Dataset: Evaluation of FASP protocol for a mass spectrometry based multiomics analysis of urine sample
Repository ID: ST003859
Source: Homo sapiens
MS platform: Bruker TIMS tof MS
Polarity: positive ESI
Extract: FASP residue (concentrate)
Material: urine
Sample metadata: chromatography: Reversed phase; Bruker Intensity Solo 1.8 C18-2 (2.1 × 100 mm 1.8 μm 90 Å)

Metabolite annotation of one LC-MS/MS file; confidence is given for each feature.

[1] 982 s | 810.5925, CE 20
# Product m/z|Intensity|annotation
146.9796|68|
184.0714|999|C5H15NO4P+
185.0748|63|
626.5815|44|C42H76NO2+
808.5767|103|
810.5945|77|C46H85NO8P+ (precursor)
Interpretation: Likely formula C46H84NO8P ([M+H]+, ion C46H85NO8P+). Class: Glycerophospholipids. Confidence 0.93.

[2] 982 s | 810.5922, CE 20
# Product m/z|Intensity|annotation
124.9975|47|
146.9802|54|
184.0719|999|C5H15NO4P+
808.5751|86|
810.5894|89|C46H85NO8P+ (precursor)
Interpretation: Likely formula C46H84NO8P ([M+H]+, ion C46H85NO8P+). Class: Glycerophospholipids. Confidence 0.92.

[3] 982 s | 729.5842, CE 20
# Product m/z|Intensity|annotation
124.9973|61|C4HN2O3+
184.0717|999|C5H15NO4P+
729.5839|129|C41H82N2O6P+ (precursor)
Interpretation: [M+H]+ of SM 36:2;O2, C41H81N2O6P (rule-based lipid annotation). Sum composition; the individual chains are not resolved.

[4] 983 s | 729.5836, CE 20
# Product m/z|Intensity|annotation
184.0718|999|C5H15NO4P+
729.5824|156|C41H82N2O6P+ (precursor)
Interpretation: Level 3: SM 36:2;O2 | C41H81N2O6P | [M+H]+.

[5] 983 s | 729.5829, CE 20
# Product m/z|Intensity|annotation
124.9987|97|C2H6O4P+
184.0715|999|C5H15NO4P+
729.5839|115|C41H82N2O6P+ (precursor)
Interpretation: Level 3: SM 36:2;O2 | C41H81N2O6P | [M+H]+. Only the total of carbons and double bonds is known.

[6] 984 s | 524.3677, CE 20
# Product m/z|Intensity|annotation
104.0492|136|C7H6N+
104.1060|117|C5H14NO+
124.9968|210|
133.0859|132|
184.0727|999|C5H15NO4P+
239.1755|144|C11H28O3P+
250.2485|136|
340.2860|179|
506.3556|136|C26H53NO6P+
524.3688|634|C26H55NO7P+ (precursor)
Interpretation: LPC 18:0, C26H54NO7P, [M+H]+; lysophosphatidylcholine by its class-specific fragments.

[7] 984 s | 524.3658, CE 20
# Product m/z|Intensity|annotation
43.0194|297|
57.0697|188|C4H9+
103.0385|205|C4H7O3+
184.0712|986|C5H15NO4P+
341.3124|142|
467.0273|71|
477.1994|100|
506.3495|167|
524.3655|999|C26H55NO7P+ (precursor)
Interpretation: Ion formula C26H55NO7P+; adduct and structure open. Confidence 0.94.

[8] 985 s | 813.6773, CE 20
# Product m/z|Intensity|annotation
184.0718|999|C5H15NO4P+
185.0747|70|
813.6774|196|C47H94N2O6P+ (precursor)
Interpretation: Lipid: SM 42:2;O2 (C47H93N2O6P, [M+H]+).

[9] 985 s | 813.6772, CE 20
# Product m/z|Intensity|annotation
124.9992|44|C2H6O4P+
184.0718|999|C5H15NO4P+
185.0754|53|
813.6771|164|C47H94N2O6P+ (precursor)
Interpretation: sphingomyelin; SM 42:2;O2; C47H93N2O6P; [M+H]+. Sum composition; the individual chains are not resolved.

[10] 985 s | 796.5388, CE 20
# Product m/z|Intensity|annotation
124.9977|98|
146.9797|141|C2H5NaO4P+
184.0714|999|
611.4608|82|
612.4617|110|
613.4744|170|
614.4763|68|
737.4655|76|C39H71NaO9P+
782.5608|87|
796.5316|262|C42H80NNaO9P+ (precursor)
Interpretation: Ion formula C42H80NNaO9P+; adduct and structure open. Class: Glycerophospholipids. This ion alone may not settle the call. Confidence 0.97.

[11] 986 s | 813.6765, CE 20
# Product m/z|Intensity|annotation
184.0717|999|C5H15NO4P+
185.0755|66|
811.6594|47|
813.6767|164|C47H94N2O6P+ (precursor)
Interpretation: Likely formula C47H93N2O6P ([M+H]+, ion C47H94N2O6P+). Class: Sphingolipids. Confidence 0.97.

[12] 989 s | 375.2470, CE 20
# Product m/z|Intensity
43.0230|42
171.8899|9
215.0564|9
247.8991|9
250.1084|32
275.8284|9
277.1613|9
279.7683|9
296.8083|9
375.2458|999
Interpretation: Unassigned.

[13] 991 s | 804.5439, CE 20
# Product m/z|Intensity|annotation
146.9809|399|C2H5NaO4P+
184.0714|843|
185.0742|76|
313.2678|153|
599.5023|76|
621.4808|434|
622.4854|150|
623.4929|77|
784.5665|91|
804.5427|999|C44H80NNaO8P+ (precursor)
Interpretation: Ion formula C44H80NNaO8P+; adduct and structure open. Class: Glycerophospholipids. Confidence 0.98.

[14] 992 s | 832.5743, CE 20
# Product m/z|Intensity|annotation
146.9808|999|C2H5NaO4P+
184.0715|800|
341.3067|211|
601.5138|170|
649.5112|222|
650.5795|251|
652.5935|583|C42H79NNaO2+
773.5019|167|C43H75NaO8P+
830.5547|421|
832.5757|808|C46H84NNaO8P+ (precursor)
Interpretation: Lipid PC 38:4 (C46H84NO8P, [M+Na]+); chains and positions are not fixed. This ion alone may not settle the call. Confidence 0.91.

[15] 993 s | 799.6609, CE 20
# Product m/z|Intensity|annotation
184.0719|999|C5H15NO4P+
185.0748|67|
780.5481|64|
781.5486|43|
782.5613|65|
783.5656|48|
797.5408|107|
799.6666|56|C46H92N2O6P+ (precursor)
Interpretation: Lipid SM 41:2;O2 (C46H91N2O6P, [M+H]+); chains and positions are not fixed. Confidence 0.94.

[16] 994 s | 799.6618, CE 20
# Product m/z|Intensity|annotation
184.0719|999|C5H15NO4P+
185.0749|112|
780.5453|68|
781.5461|57|
782.5606|100|
783.5586|69|
797.5436|77|
799.6633|45|C46H92N2O6P+ (precursor)
Interpretation: Fragments are those of a sphingomyelin. Mass fits SM 41:2;O2, C46H91N2O6P, as [M+H]+. Sum composition; the individual chains are not resolved.

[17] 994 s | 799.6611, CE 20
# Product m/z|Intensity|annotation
124.9987|45|C2H6O4P+
146.9826|56|C4H4O4P+
184.0720|999|C5H15NO4P+
614.4764|43|
780.5496|62|
782.5609|70|
797.5392|49|
799.6591|57|C46H92N2O6P+ (precursor)
Interpretation: Lipid SM 41:2;O2 (C46H91N2O6P, [M+H]+); chains and positions are not fixed. Confidence 0.95.

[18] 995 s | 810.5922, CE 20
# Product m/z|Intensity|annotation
184.0716|999|C5H15NO4P+
185.0753|61|
808.5786|84|
810.5933|83|C46H85NO8P+ (precursor)
Interpretation: Likely formula C46H84NO8P ([M+H]+, ion C46H85NO8P+). Class: Glycerophospholipids. Confidence 0.96.

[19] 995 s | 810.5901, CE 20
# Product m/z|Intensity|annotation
124.9984|43|C2H6O4P+
146.9796|54|
184.0715|999|C5H15NO4P+
808.5773|92|
810.5934|108|C46H85NO8P+ (precursor)
Interpretation: Likely formula C46H84NO8P ([M+H]+, ion C46H85NO8P+). Class: Glycerophospholipids. Confidence 0.94.

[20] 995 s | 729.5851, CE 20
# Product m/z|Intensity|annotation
124.9968|68|C4HN2O3+
184.0716|999|C5H15NO4P+
185.0741|58|
729.5833|122|C41H82N2O6P+ (precursor)
Interpretation: sphingomyelin; SM 36:2;O2; C41H81N2O6P; [M+H]+.

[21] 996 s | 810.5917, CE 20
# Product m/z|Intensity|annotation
146.9811|57|
184.0718|999|C5H15NO4P+
808.5779|112|
810.5925|93|C46H85NO8P+ (precursor)
Interpretation: Likely formula C46H84NO8P ([M+H]+, ion C46H85NO8P+). Class: Glycerophospholipids. Confidence 0.94.

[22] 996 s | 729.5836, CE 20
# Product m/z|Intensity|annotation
124.9983|67|C2H6O4P+
184.0719|999|C5H15NO4P+
729.5826|66|C41H82N2O6P+ (precursor)
Interpretation: SM 36:2;O2, C41H81N2O6P, [M+H]+; sphingomyelin by its class-specific fragments.

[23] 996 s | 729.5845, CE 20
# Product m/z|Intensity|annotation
124.9985|78|C2H6O4P+
184.0717|999|C5H15NO4P+
185.0742|47|
729.5862|94|C41H82N2O6P+ (precursor)
Interpretation: Fragments are those of a sphingomyelin. Mass fits SM 36:2;O2, C41H81N2O6P, as [M+H]+.

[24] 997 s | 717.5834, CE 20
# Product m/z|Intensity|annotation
184.0721|999|C5H15NO4P+
185.0723|151|
335.2137|154|
349.1983|102|
350.2010|122|
498.8976|93|
614.4510|127|
629.0265|111|
639.2139|124|
717.5842|479|C40H82N2O6P+ (precursor)
Interpretation: SM 35:1;O2, C40H81N2O6P, [M+H]+; sphingomyelin by its class-specific fragments.

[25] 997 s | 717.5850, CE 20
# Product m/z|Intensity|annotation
45.0341|94|C2H5O+
98.9838|72|H4O4P+
184.0709|999|
186.0790|48|
262.2533|51|
275.1367|53|
281.8934|57|
350.2274|80|
435.2186|50|
717.5804|180|C40H82N2O6P+ (precursor)
Interpretation: Fragments are those of a sphingomyelin. Mass fits SM 35:1;O2, C40H81N2O6P, as [M+H]+.

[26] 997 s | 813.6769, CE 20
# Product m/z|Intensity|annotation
124.9990|52|C2H6O4P+
184.0718|999|C5H15NO4P+
185.0763|56|
813.6755|160|C47H94N2O6P+ (precursor)
Interpretation: Level 3: SM 42:2;O2 | C47H93N2O6P | [M+H]+.

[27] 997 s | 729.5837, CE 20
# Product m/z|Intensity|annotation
184.0717|999|C5H15NO4P+
729.5834|162|C41H82N2O6P+ (precursor)
Interpretation: [M+H]+ of SM 36:2;O2, C41H81N2O6P (rule-based lipid annotation). Sum composition; the individual chains are not resolved.

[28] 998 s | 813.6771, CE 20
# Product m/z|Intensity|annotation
184.0717|999|C5H15NO4P+
185.0757|42|
813.6772|177|C47H94N2O6P+ (precursor)
Interpretation: [M+H]+ of SM 42:2;O2, C47H93N2O6P (rule-based lipid annotation).

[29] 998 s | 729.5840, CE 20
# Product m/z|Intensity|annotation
124.9980|47|
184.0714|999|C5H15NO4P+
729.5823|157|C41H82N2O6P+ (precursor)
Interpretation: [M+H]+ of SM 36:2;O2, C41H81N2O6P (rule-based lipid annotation).

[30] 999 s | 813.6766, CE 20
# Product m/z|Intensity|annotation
184.0717|999|C5H15NO4P+
185.0756|85|
813.6771|177|C47H94N2O6P+ (precursor)
Interpretation: Level 3: SM 42:2;O2 | C47H93N2O6P | [M+H]+.

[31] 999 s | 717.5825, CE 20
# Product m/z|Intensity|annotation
57.0701|98|C4H9+
181.0489|52|
184.0719|999|C5H15NO4P+
259.2456|78|
349.1954|65|
499.3925|82|
555.3688|72|
575.5379|60|
715.7740|62|
717.5806|252|C40H82N2O6P+ (precursor)
Interpretation: sphingomyelin; SM 35:1;O2; C40H81N2O6P; [M+H]+. Only the total of carbons and double bonds is known.

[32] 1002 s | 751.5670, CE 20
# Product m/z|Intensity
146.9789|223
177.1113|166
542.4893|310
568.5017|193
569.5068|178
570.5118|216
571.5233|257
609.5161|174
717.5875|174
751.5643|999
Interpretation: Not annotated.

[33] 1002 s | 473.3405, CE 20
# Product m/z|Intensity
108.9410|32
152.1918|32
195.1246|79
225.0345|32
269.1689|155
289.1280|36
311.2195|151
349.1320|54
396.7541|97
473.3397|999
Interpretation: Unknown.

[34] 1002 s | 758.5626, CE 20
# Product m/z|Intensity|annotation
184.0715|999|C5H15NO4P+
185.0754|77|
758.5632|226|C42H81NO8P+ (precursor)
Interpretation: Level 3: PC 34:2 | C42H80NO8P | [M+H]+.

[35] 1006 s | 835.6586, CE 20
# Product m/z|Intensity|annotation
146.9809|504|C2H5NaO4P+
184.0714|999|
185.0740|147|
650.5776|179|
651.5320|147|C39H74NO4P+•
652.5983|710|C44H78NO2+
653.6008|399|
776.5808|340|
833.5758|261|
835.6595|667|C47H93N2NaO6P+ (precursor)
Interpretation: Ion formula C47H93N2NaO6P+; adduct and structure open. Class: Sphingolipids. Confidence 0.93.

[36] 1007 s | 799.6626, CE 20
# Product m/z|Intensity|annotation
124.9981|44|
184.0717|999|C5H15NO4P+
185.0731|41|
780.5408|76|
782.5632|58|
784.5699|41|
799.6600|71|C46H92N2O6P+ (precursor)
Interpretation: Lipid: SM 41:2;O2 (C46H91N2O6P, [M+H]+).

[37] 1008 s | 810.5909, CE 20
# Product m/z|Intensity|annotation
124.9982|43|C2H6O4P+
184.0716|999|C5H15NO4P+
808.5752|123|
810.5917|99|C46H85NO8P+ (precursor)
Interpretation: Likely formula C46H84NO8P ([M+H]+, ion C46H85NO8P+). Class: Glycerophospholipids. Confidence 0.94.

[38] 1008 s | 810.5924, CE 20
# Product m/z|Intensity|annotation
124.9987|46|C2H6O4P+
146.9799|44|
184.0717|999|C5H15NO4P+
185.0742|55|
808.5756|158|
810.5908|98|C46H85NO8P+ (precursor)
Interpretation: Likely formula C46H84NO8P ([M+H]+, ion C46H85NO8P+). Class: Glycerophospholipids. Confidence 0.93.
